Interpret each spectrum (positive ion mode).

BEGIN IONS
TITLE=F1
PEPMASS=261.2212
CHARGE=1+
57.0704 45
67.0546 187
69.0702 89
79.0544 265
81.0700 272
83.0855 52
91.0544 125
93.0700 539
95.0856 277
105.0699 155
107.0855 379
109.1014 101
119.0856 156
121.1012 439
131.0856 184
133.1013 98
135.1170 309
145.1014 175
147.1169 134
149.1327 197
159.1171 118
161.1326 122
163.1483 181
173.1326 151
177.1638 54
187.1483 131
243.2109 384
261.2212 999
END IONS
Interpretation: Ion formula C18H29O+; adduct and structure open. Observed at 338 s.
Assigned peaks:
  57.0704 C4H9+
  67.0546 C5H7+ (C13H22O lost)
  69.0702 C5H9+ (C13H20O lost)
  79.0544 C6H7+ (C12H22O lost)
  81.0700 C6H9+ (C12H20O lost)
  83.0855 C6H11+ (C12H18O lost)
  91.0544 C7H7+ (C11H22O lost)
  93.0700 C7H9+ (C11H20O lost)
  95.0856 C7H11+ (C11H18O lost)
  105.0699 C8H9+ (C10H20O lost)
  107.0855 C8H11+ (C10H18O lost)
  109.1014 C8H13+ (C10H16O lost)
  119.0856 C9H11+ (C9H18O lost)
  121.1012 C9H13+ (C9H16O lost)
  131.0856 C10H11+ (C8H18O lost)
  133.1013 C10H13+ (C8H16O lost)
  135.1170 C10H15+ (C8H14O lost)
  145.1014 C11H13+ (C7H16O lost)
  147.1169 C11H15+ (C7H14O lost)
  149.1327 C11H17+ (C7H12O lost)
  159.1171 C12H15+ (C6H14O lost)
  161.1326 C12H17+ (C6H12O lost)
  163.1483 C12H19+ (C6H10O lost)
  173.1326 C13H17+ (C5H12O lost)
  177.1638 C13H21+ (C5H8O lost)
  187.1483 C14H19+ (C4H10O lost)
  243.2109 C18H27+ (H2O lost)
  261.2212 precursor

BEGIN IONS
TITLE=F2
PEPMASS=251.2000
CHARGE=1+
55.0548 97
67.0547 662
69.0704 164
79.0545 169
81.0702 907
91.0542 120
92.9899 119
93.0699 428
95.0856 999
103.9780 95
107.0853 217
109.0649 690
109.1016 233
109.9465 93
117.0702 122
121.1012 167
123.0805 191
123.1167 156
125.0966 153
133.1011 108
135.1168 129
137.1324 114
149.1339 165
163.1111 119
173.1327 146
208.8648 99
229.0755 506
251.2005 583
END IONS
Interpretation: Ion formula C16H27O2+; adduct and structure open. Likely class: Fatty Acyls. Observed at 343 s.
Assigned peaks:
  55.0548 C4H7+ (C12H20O2 lost)
  67.0547 C5H7+ (C11H20O2 lost)
  69.0704 C5H9+ (C11H18O2 lost)
  79.0545 C6H7+ (C10H20O2 lost)
  81.0702 C6H9+ (C10H18O2 lost)
  91.0542 C7H7+ (C9H20O2 lost)
  93.0699 C7H9+ (C9H18O2 lost)
  95.0856 C7H11+ (C9H16O2 lost)
  107.0853 C8H11+ (C8H16O2 lost)
  109.0649 C7H9O+ (C9H18O lost)
  109.1016 C8H13+ (C8H14O2 lost)
  117.0702 C9H9+ (C7H18O2 lost)
  121.1012 C9H13+ (C7H14O2 lost)
  123.0805 C8H11O+ (C8H16O lost)
  123.1167 C9H15+ (C7H12O2 lost)
  125.0966 C8H13O+ (C8H14O lost)
  133.1011 C10H13+ (C6H14O2 lost)
  135.1168 C10H15+ (C6H12O2 lost)
  137.1324 C10H17+ (C6H10O2 lost)
  163.1111 C11H15O+ (C5H12O lost)
  173.1327 C13H17+ (C3H10O2 lost)
  251.2005 precursor

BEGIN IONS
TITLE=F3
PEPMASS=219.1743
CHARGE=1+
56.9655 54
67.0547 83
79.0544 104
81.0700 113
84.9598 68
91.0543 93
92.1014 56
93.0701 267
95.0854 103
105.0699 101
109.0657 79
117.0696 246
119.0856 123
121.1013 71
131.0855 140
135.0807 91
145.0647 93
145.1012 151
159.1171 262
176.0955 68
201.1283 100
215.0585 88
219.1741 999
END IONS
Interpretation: Ion formula C15H23O+; adduct and structure open. Observed at 343 s.
Assigned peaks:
  67.0547 C5H7+ (C10H16O lost)
  79.0544 C6H7+ (C9H16O lost)
  81.0700 C6H9+ (C9H14O lost)
  91.0543 C7H7+ (C8H16O lost)
  93.0701 C7H9+ (C8H14O lost)
  95.0854 C7H11+ (C8H12O lost)
  105.0699 C8H9+ (C7H14O lost)
  109.0657 C7H9O+ (C8H14 lost)
  117.0696 C9H9+ (C6H14O lost)
  119.0856 C9H11+ (C6H12O lost)
  121.1013 C9H13+ (C6H10O lost)
  131.0855 C10H11+ (C5H12O lost)
  135.0807 C9H11O+ (C6H12 lost)
  145.1012 C11H13+ (C4H10O lost)
  159.1171 C12H15+ (C3H8O lost)
  219.1741 precursor

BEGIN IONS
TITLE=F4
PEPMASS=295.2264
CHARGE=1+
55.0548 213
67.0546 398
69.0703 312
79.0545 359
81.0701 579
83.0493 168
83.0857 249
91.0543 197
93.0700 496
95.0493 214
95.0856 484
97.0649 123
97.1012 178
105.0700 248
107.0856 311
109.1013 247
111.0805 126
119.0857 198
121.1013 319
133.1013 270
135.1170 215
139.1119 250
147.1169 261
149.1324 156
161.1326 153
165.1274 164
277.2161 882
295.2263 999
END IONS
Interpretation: Ion formula C18H31O3+; adduct and structure open. Observed at 343 s.
Assigned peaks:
  55.0548 C4H7+
  67.0546 C5H7+
  69.0703 C5H9+
  79.0545 C6H7+
  81.0701 C6H9+
  83.0493 C5H7O+
  83.0857 C6H11+
  91.0543 C7H7+
  93.0700 C7H9+
  95.0493 C6H7O+
  95.0856 C7H11+
  97.0649 C6H9O+ (C12H22O2 lost)
  97.1012 C7H13+ (C11H18O3 lost)
  105.0700 C8H9+ (C10H22O3 lost)
  107.0856 C8H11+ (C10H20O3 lost)
  109.1013 C8H13+ (C10H18O3 lost)
  111.0805 C7H11O+ (C11H20O2 lost)
  119.0857 C9H11+ (C9H20O3 lost)
  121.1013 C9H13+ (C9H18O3 lost)
  133.1013 C10H13+ (C8H18O3 lost)
  135.1170 C10H15+ (C8H16O3 lost)
  139.1119 C9H15O+ (C9H16O2 lost)
  147.1169 C11H15+ (C7H16O3 lost)
  149.1324 C11H17+ (C7H14O3 lost)
  161.1326 C12H17+ (C6H14O3 lost)
  165.1274 C11H17O+ (C7H14O2 lost)
  277.2161 C18H29O2+ (H2O lost)
  295.2263 precursor

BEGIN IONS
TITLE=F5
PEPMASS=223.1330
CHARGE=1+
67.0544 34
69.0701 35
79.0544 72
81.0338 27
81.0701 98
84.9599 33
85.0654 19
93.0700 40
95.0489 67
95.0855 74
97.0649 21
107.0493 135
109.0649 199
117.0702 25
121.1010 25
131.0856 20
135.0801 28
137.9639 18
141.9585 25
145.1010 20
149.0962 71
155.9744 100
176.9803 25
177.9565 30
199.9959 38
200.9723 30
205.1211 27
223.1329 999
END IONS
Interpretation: Ion formula C13H19O3+; adduct and structure open. Observed at 344 s.
Assigned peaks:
  67.0544 C5H7+ (C8H12O3 lost)
  69.0701 C5H9+ (C8H10O3 lost)
  79.0544 C6H7+ (C7H12O3 lost)
  81.0338 C5H5O+ (C8H14O2 lost)
  81.0701 C6H9+ (C7H10O3 lost)
  85.0654 C5H9O+ (C8H10O2 lost)
  93.0700 C7H9+ (C6H10O3 lost)
  95.0489 C6H7O+ (C7H12O2 lost)
  95.0855 C7H11+ (C6H8O3 lost)
  97.0649 C6H9O+ (C7H10O2 lost)
  107.0493 C7H7O+ (C6H12O2 lost)
  109.0649 C7H9O+ (C6H10O2 lost)
  117.0702 C9H9+ (C4H10O3 lost)
  121.1010 C9H13+ (C4H6O3 lost)
  131.0856 C10H11+ (C3H8O3 lost)
  135.0801 C9H11O+ (C4H8O2 lost)
  145.1010 C11H13+ (C2H6O3 lost)
  149.0962 C10H13O+ (C3H6O2 lost)
  223.1329 precursor

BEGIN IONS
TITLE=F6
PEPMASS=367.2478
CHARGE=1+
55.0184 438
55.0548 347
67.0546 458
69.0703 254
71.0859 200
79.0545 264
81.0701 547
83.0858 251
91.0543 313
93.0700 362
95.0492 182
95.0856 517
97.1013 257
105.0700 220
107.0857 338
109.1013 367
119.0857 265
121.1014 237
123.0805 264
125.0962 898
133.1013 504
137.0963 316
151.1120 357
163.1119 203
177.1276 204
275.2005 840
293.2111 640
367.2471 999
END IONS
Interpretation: Ion formula C21H35O5+; adduct and structure open. Observed at 346 s.
Assigned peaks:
  55.0184 C3H3O+
  55.0548 C4H7+
  67.0546 C5H7+
  69.0703 C5H9+
  71.0859 C5H11+
  79.0545 C6H7+
  81.0701 C6H9+
  83.0858 C6H11+
  91.0543 C7H7+
  93.0700 C7H9+
  95.0492 C6H7O+
  95.0856 C7H11+
  97.1013 C7H13+
  105.0700 C8H9+
  107.0857 C8H11+
  109.1013 C8H13+
  119.0857 C9H11+
  121.1014 C9H13+
  123.0805 C8H11O+
  125.0962 C8H13O+
  133.1013 C10H13+
  137.0963 C9H13O+
  151.1120 C10H15O+
  163.1119 C11H15O+
  177.1276 C12H17O+ (C9H18O4 lost)
  275.2005 C18H27O2+ (C3H8O3 lost)
  293.2111 C18H29O3+ (C3H6O2 lost)
  367.2471 precursor

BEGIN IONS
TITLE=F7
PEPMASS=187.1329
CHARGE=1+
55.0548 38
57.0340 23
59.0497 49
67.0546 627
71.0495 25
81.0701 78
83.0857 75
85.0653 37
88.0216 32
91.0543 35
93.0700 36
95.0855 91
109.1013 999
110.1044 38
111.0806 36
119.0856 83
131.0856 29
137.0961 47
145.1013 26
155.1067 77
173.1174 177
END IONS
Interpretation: C10H19O3+; most likely C10H18O3 as [M+H]+. No structure assigned. Observed at 347 s.
Candidates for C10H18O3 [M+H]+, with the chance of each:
  18% Methyl 9-oxononanoate, COC(=O)CCCCCCCC=O
  82% not listed
Assigned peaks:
  59.0497 C3H7O+ (C7H12O2 lost)
  67.0546 C5H7+ (C5H12O3 lost)
  81.0701 C6H9+ (C4H10O3 lost)
  83.0857 C6H11+ (C4H8O3 lost)
  95.0855 C7H11+ (C3H8O3 lost)
  109.1013 C8H13+ (C2H6O3 lost)
  119.0856 C9H11+ (CH8O3 lost)
  137.0961 C9H13O+ (CH6O2 lost)
  155.1067 C9H15O2+ (CH4O lost)
  173.1174 C9H17O3+ (CH2 lost)

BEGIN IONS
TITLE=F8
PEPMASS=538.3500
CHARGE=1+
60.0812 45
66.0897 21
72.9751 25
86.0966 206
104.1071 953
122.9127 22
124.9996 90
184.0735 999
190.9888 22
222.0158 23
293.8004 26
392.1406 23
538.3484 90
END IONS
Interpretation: [M+H]+ of LPC 18:1;O, C26H52NO8P. Observed at 347 s.
Assigned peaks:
  60.0812 C3H10N+
  86.0966 C5H12N+
  104.1071 C5H14NO+
  124.9996 C2H6O4P+
  184.0735 C5H15NO4P+
  538.3484 precursor

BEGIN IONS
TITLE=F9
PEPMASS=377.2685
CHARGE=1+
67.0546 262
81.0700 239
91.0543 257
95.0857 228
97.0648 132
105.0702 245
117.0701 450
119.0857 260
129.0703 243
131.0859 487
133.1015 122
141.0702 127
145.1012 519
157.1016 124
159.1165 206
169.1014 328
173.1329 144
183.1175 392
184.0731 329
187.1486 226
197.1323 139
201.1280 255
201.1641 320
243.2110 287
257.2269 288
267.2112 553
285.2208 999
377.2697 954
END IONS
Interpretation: Formula only (level 4): ion C23H37O4+; adduct uncertain. Observed at 349 s.
Assigned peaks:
  67.0546 C5H7+
  81.0700 C6H9+
  91.0543 C7H7+
  95.0857 C7H11+
  97.0648 C6H9O+
  105.0702 C8H9+
  117.0701 C9H9+
  119.0857 C9H11+
  129.0703 C10H9+
  131.0859 C10H11+
  133.1015 C10H13+
  141.0702 C11H9+
  145.1012 C11H13+
  157.1016 C12H13+
  159.1165 C12H15+
  169.1014 C13H13+
  173.1329 C13H17+
  183.1175 C14H15+ (C9H22O4 lost)
  184.0731 C9H12O4+•
  187.1486 C14H19+ (C9H18O4 lost)
  197.1323 C15H17+ (C8H20O4 lost)
  201.1280 C14H17O+ (C9H20O3 lost)
  201.1641 C15H21+ (C8H16O4 lost)
  243.2110 C18H27+ (C5H10O4 lost)
  257.2269 C19H29+ (C4H8O4 lost)
  267.2112 C20H27+ (C3H10O4 lost)
  285.2208 C20H29O+ (C3H8O3 lost)
  377.2697 precursor

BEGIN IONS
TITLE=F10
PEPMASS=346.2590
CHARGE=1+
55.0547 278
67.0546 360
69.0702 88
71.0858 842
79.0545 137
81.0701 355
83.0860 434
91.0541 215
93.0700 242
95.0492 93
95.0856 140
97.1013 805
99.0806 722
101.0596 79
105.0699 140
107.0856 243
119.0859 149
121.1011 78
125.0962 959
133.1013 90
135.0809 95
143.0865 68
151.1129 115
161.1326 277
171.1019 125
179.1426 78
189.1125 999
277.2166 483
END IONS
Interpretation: Ion formula C18H36NO5+; adduct and structure open. Observed at 350 s.
Assigned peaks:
  55.0547 C4H7+
  67.0546 C5H7+
  69.0702 C5H9+
  71.0858 C5H11+
  79.0545 C6H7+
  81.0701 C6H9+
  83.0860 C6H11+
  91.0541 C7H7+
  93.0700 C7H9+
  95.0492 C6H7O+
  95.0856 C7H11+
  97.1013 C7H13+
  99.0806 C6H11O+
  101.0596 C5H9O2+
  105.0699 C8H9+
  107.0856 C8H11+
  119.0859 C9H11+
  121.1011 C9H13+
  125.0962 C8H13O+
  133.1013 C10H13+
  135.0809 C9H11O+
  143.0865 C11H11+
  161.1326 C12H17+ (C6H19NO5 lost)
  171.1019 C9H15O3+ (C9H21NO2 lost)
  179.1426 C12H19O+ (C6H17NO4 lost)
  189.1125 C9H17O4+ (C9H19NO lost)

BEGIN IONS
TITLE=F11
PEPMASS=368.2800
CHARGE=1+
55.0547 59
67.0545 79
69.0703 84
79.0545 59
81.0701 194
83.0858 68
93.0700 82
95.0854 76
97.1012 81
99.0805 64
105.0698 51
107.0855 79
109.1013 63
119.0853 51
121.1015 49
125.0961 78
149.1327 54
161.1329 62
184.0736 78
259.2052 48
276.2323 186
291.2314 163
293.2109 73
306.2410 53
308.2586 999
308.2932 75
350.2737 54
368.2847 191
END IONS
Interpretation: Ion formula C21H38NO4+; adduct and structure open. Observed at 351 s.
Assigned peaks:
  55.0547 C4H7+
  67.0545 C5H7+
  69.0703 C5H9+
  79.0545 C6H7+
  81.0701 C6H9+
  83.0858 C6H11+
  93.0700 C7H9+
  95.0854 C7H11+
  97.1012 C7H13+
  99.0805 C6H11O+
  105.0698 C8H9+
  107.0855 C8H11+
  109.1013 C8H13+
  119.0853 C9H11+
  121.1015 C9H13+
  125.0961 C8H13O+
  149.1327 C11H17+
  161.1329 C12H17+
  259.2052 C18H27O+ (C3H11NO3 lost)
  276.2323 C18H30NO+ (C3H8O3 lost)
  291.2314 C19H31O2+ (C2H7NO2 lost)
  293.2109 C18H29O3+ (C3H9NO lost)
  308.2586 C19H34NO2+ (C2H4O2 lost)

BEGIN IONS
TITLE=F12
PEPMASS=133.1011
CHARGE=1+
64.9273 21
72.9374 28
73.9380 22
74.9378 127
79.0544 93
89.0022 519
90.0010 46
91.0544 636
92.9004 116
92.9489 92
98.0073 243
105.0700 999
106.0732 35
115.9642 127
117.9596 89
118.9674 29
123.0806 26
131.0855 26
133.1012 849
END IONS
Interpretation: Ion formula C10H13+; adduct and structure open. Observed at 352 s.
Assigned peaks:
  79.0544 C6H7+ (C4H6 lost)
  91.0544 C7H7+ (C3H6 lost)
  105.0700 C8H9+ (C2H4 lost)
  133.1012 precursor

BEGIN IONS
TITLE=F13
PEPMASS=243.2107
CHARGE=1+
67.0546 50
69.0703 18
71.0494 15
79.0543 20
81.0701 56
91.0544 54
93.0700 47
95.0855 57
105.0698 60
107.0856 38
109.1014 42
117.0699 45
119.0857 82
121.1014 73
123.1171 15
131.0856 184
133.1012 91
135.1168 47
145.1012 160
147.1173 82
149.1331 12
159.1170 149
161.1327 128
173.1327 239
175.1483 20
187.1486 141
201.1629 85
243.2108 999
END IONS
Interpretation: Ion formula C18H27+; adduct and structure open. Observed at 353 s.
Candidates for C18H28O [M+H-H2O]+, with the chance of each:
  4% CCC=CCC=CCC=CC=CC(O)CC=CCC (in silico)
  3% CCC=CCC=CC=CC(O)CC=CCC=CCC (in silico)
  3% CCC=CCC=CCC=CCC=CC=CC(O)CC (in silico)
  90% not listed
Assigned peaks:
  67.0546 C5H7+ (C13H20 lost)
  69.0703 C5H9+ (C13H18 lost)
  79.0543 C6H7+ (C12H20 lost)
  81.0701 C6H9+ (C12H18 lost)
  91.0544 C7H7+ (C11H20 lost)
  93.0700 C7H9+ (C11H18 lost)
  95.0855 C7H11+ (C11H16 lost)
  105.0698 C8H9+ (C10H18 lost)
  107.0856 C8H11+ (C10H16 lost)
  109.1014 C8H13+ (C10H14 lost)
  117.0699 C9H9+ (C9H18 lost)
  119.0857 C9H11+ (C9H16 lost)
  121.1014 C9H13+ (C9H14 lost)
  123.1171 C9H15+ (C9H12 lost)
  131.0856 C10H11+ (C8H16 lost)
  133.1012 C10H13+ (C8H14 lost)
  135.1168 C10H15+ (C8H12 lost)
  145.1012 C11H13+ (C7H14 lost)
  147.1173 C11H15+ (C7H12 lost)
  149.1331 C11H17+ (C7H10 lost)
  159.1170 C12H15+ (C6H12 lost)
  161.1327 C12H17+ (C6H10 lost)
  173.1327 C13H17+ (C5H10 lost)
  175.1483 C13H19+ (C5H8 lost)
  187.1486 C14H19+ (C4H8 lost)
  201.1629 C15H21+ (C3H6 lost)
  243.2108 precursor

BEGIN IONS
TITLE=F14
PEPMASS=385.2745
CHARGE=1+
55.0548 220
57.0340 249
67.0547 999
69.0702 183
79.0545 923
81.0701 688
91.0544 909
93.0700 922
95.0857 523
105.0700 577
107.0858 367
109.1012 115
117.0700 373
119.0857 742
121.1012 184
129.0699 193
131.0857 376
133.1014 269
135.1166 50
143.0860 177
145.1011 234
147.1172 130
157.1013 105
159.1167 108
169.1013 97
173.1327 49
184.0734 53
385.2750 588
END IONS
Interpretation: Ion formula C25H37O3+; adduct and structure open. May be an in-source fragment. Observed at 355 s.
Assigned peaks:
  55.0548 C4H7+
  57.0340 C3H5O+
  67.0547 C5H7+
  69.0702 C5H9+
  79.0545 C6H7+
  81.0701 C6H9+
  91.0544 C7H7+
  93.0700 C7H9+
  95.0857 C7H11+
  105.0700 C8H9+
  107.0858 C8H11+
  109.1012 C8H13+
  117.0700 C9H9+
  119.0857 C9H11+
  121.1012 C9H13+
  129.0699 C10H9+
  131.0857 C10H11+
  133.1014 C10H13+
  135.1166 C10H15+
  143.0860 C11H11+
  145.1011 C11H13+
  147.1172 C11H15+
  157.1013 C12H13+
  159.1167 C12H15+
  169.1013 C13H13+
  173.1327 C13H17+
  385.2750 precursor

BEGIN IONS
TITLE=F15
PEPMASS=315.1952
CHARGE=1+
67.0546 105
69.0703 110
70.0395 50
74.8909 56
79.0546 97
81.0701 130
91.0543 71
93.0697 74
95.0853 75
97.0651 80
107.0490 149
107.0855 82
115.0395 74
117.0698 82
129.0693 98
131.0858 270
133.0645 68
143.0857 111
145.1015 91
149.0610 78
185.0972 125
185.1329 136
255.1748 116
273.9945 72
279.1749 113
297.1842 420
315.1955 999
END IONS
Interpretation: Ion formula C20H27O3+; adduct and structure open. Observed at 355 s.
Assigned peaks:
  67.0546 C5H7+
  69.0703 C5H9+
  79.0546 C6H7+
  81.0701 C6H9+
  91.0543 C7H7+
  93.0697 C7H9+
  95.0853 C7H11+
  97.0651 C6H9O+
  107.0490 C7H7O+
  107.0855 C8H11+
  115.0395 C5H7O3+
  117.0698 C9H9+ (C11H18O3 lost)
  129.0693 C10H9+ (C10H18O3 lost)
  131.0858 C10H11+ (C10H16O3 lost)
  133.0645 C9H9O+ (C11H18O2 lost)
  143.0857 C11H11+ (C9H16O3 lost)
  145.1015 C11H13+ (C9H14O3 lost)
  185.0972 C13H13O+ (C7H14O2 lost)
  185.1329 C14H17+ (C6H10O3 lost)
  255.1748 C18H23O+ (C2H4O2 lost)
  279.1749 C20H23O+ (2 H2O lost)
  297.1842 C20H25O2+ (H2O lost)
  315.1955 precursor

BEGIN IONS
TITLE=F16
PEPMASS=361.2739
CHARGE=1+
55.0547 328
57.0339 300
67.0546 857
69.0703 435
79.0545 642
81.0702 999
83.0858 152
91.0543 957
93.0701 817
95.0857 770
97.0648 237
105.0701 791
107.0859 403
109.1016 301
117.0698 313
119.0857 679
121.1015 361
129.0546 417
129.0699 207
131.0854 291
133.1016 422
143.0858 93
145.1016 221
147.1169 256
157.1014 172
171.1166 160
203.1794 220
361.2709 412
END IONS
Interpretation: Ion formula C23H37O3+; adduct and structure open. Observed at 356 s.
Assigned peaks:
  55.0547 C4H7+
  57.0339 C3H5O+
  67.0546 C5H7+
  69.0703 C5H9+
  79.0545 C6H7+
  81.0702 C6H9+
  83.0858 C6H11+
  91.0543 C7H7+
  93.0701 C7H9+
  95.0857 C7H11+
  97.0648 C6H9O+
  105.0701 C8H9+
  107.0859 C8H11+
  109.1016 C8H13+
  117.0698 C9H9+
  119.0857 C9H11+
  121.1015 C9H13+
  129.0546 C6H9O3+
  129.0699 C10H9+
  131.0854 C10H11+
  133.1016 C10H13+
  143.0858 C11H11+
  145.1016 C11H13+
  147.1169 C11H15+
  157.1014 C12H13+
  171.1166 C13H15+ (C10H22O3 lost)
  203.1794 C15H23+ (C8H14O3 lost)
  361.2709 precursor

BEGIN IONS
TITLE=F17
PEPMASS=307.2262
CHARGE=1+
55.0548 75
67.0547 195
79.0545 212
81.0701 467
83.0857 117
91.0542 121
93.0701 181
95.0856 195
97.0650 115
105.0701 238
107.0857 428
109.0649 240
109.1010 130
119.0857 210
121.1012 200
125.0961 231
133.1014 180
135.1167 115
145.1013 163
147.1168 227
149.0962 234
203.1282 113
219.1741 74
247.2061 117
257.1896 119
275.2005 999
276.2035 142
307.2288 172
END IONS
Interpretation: Ion formula C19H31O3+; adduct and structure open. Observed at 356 s.
Assigned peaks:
  55.0548 C4H7+
  67.0547 C5H7+
  79.0545 C6H7+
  81.0701 C6H9+
  83.0857 C6H11+
  91.0542 C7H7+
  93.0701 C7H9+
  95.0856 C7H11+
  97.0650 C6H9O+
  105.0701 C8H9+
  107.0857 C8H11+
  109.0649 C7H9O+ (C12H22O2 lost)
  109.1010 C8H13+ (C11H18O3 lost)
  119.0857 C9H11+ (C10H20O3 lost)
  121.1012 C9H13+ (C10H18O3 lost)
  125.0961 C8H13O+ (C11H18O2 lost)
  133.1014 C10H13+ (C9H18O3 lost)
  135.1167 C10H15+ (C9H16O3 lost)
  145.1013 C11H13+ (C8H18O3 lost)
  147.1168 C11H15+ (C8H16O3 lost)
  149.0962 C10H13O+ (C9H18O2 lost)
  219.1741 C15H23O+ (C4H8O2 lost)
  247.2061 C17H27O+ (C2H4O2 lost)
  257.1896 C18H25O+ (CH6O2 lost)
  275.2005 C18H27O2+ (CH4O lost)
  307.2288 precursor

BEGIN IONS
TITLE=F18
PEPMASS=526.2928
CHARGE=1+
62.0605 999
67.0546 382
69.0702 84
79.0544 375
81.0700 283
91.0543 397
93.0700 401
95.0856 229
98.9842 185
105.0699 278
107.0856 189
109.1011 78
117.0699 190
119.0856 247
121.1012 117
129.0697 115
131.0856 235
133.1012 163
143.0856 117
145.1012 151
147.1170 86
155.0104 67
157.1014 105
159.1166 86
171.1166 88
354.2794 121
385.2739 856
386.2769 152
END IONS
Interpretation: Lipid: LPE 22:6 (C27H44NO7P, [M+H]+). Double-bond position and branching are not determined. Observed at 358 s.
Assigned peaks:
  62.0605 C2H8NO+
  67.0546 C5H7+
  69.0702 C5H9+
  79.0544 C6H7+
  81.0700 C6H9+
  91.0543 C7H7+
  93.0700 C7H9+
  95.0856 C7H11+
  98.9842 H4O4P+
  105.0699 C8H9+
  107.0856 C8H11+
  109.1011 C8H13+
  117.0699 C9H9+
  119.0856 C9H11+
  121.1012 C9H13+
  129.0697 C10H9+
  131.0856 C10H11+
  133.1012 C10H13+
  143.0856 C11H11+
  145.1012 C11H13+
  147.1170 C11H15+
  155.0104 C3H8O5P+
  157.1014 C12H13+
  159.1166 C12H15+
  171.1166 C13H15+
  354.2794 C24H36NO+ (C3H9O6P lost)
  385.2739 C25H37O3+ (C2H8NO4P lost)

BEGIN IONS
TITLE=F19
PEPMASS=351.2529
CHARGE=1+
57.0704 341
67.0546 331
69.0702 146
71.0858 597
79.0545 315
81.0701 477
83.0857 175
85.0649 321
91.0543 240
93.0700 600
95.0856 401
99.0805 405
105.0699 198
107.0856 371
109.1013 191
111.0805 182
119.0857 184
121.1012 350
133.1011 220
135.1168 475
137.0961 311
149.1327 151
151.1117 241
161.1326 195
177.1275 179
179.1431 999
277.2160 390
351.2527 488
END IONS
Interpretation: Ion formula C21H35O4+; adduct and structure open. Observed at 359 s.
Assigned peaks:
  57.0704 C4H9+
  67.0546 C5H7+
  69.0702 C5H9+
  71.0858 C5H11+
  79.0545 C6H7+
  81.0701 C6H9+
  83.0857 C6H11+
  85.0649 C5H9O+
  91.0543 C7H7+
  93.0700 C7H9+
  95.0856 C7H11+
  99.0805 C6H11O+
  105.0699 C8H9+
  107.0856 C8H11+
  109.1013 C8H13+
  111.0805 C7H11O+
  119.0857 C9H11+
  121.1012 C9H13+
  133.1011 C10H13+
  135.1168 C10H15+
  137.0961 C9H13O+
  149.1327 C11H17+
  151.1117 C10H15O+
  161.1326 C12H17+ (C9H18O4 lost)
  177.1275 C12H17O+ (C9H18O3 lost)
  179.1431 C12H19O+ (C9H16O3 lost)
  277.2160 C18H29O2+ (C3H6O2 lost)
  351.2527 precursor

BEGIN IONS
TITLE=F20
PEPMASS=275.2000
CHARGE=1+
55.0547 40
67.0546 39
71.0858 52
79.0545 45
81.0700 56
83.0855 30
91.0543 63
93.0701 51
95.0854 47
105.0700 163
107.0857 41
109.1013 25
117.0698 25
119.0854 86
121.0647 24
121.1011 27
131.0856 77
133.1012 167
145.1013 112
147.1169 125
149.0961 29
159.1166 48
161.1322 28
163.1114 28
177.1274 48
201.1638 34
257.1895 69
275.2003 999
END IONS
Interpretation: Ion formula C18H27O2+; adduct and structure open. Likely class: Fatty Acyls. Observed at 361 s.
Candidates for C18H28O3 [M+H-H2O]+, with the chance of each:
  12% FA 18:4+1O, CCC=CCC1C(=O)C=CC1CCCCCCCC(=O)O
  3% 10-OPDA, CCC=CCC1C=CC(=O)C1CCCCCCCC(=O)O
  85% not listed
Assigned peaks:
  55.0547 C4H7+
  67.0546 C5H7+
  71.0858 C5H11+
  79.0545 C6H7+ (C12H20O2 lost)
  81.0700 C6H9+ (C12H18O2 lost)
  83.0855 C6H11+ (C12H16O2 lost)
  91.0543 C7H7+ (C11H20O2 lost)
  93.0701 C7H9+ (C11H18O2 lost)
  95.0854 C7H11+ (C11H16O2 lost)
  105.0700 C8H9+ (C10H18O2 lost)
  107.0857 C8H11+ (C10H16O2 lost)
  109.1013 C8H13+ (C10H14O2 lost)
  117.0698 C9H9+ (C9H18O2 lost)
  119.0854 C9H11+ (C9H16O2 lost)
  121.0647 C8H9O+ (C10H18O lost)
  121.1011 C9H13+ (C9H14O2 lost)
  131.0856 C10H11+ (C8H16O2 lost)
  133.1012 C10H13+ (C8H14O2 lost)
  145.1013 C11H13+ (C7H14O2 lost)
  147.1169 C11H15+ (C7H12O2 lost)
  149.0961 C10H13O+ (C8H14O lost)
  159.1166 C12H15+ (C6H12O2 lost)
  161.1322 C12H17+ (C6H10O2 lost)
  163.1114 C11H15O+ (C7H12O lost)
  177.1274 C12H17O+ (C6H10O lost)
  201.1638 C15H21+ (C3H6O2 lost)
  257.1895 C18H25O+ (H2O lost)
  275.2003 precursor

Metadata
Source: Mus musculus
Acquired on: Q Exactive
Preparation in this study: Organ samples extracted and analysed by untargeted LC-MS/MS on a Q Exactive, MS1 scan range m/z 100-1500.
Sex: female
Project: ABX 3D Mouse Plates 22-28
Tags: 3DMouse
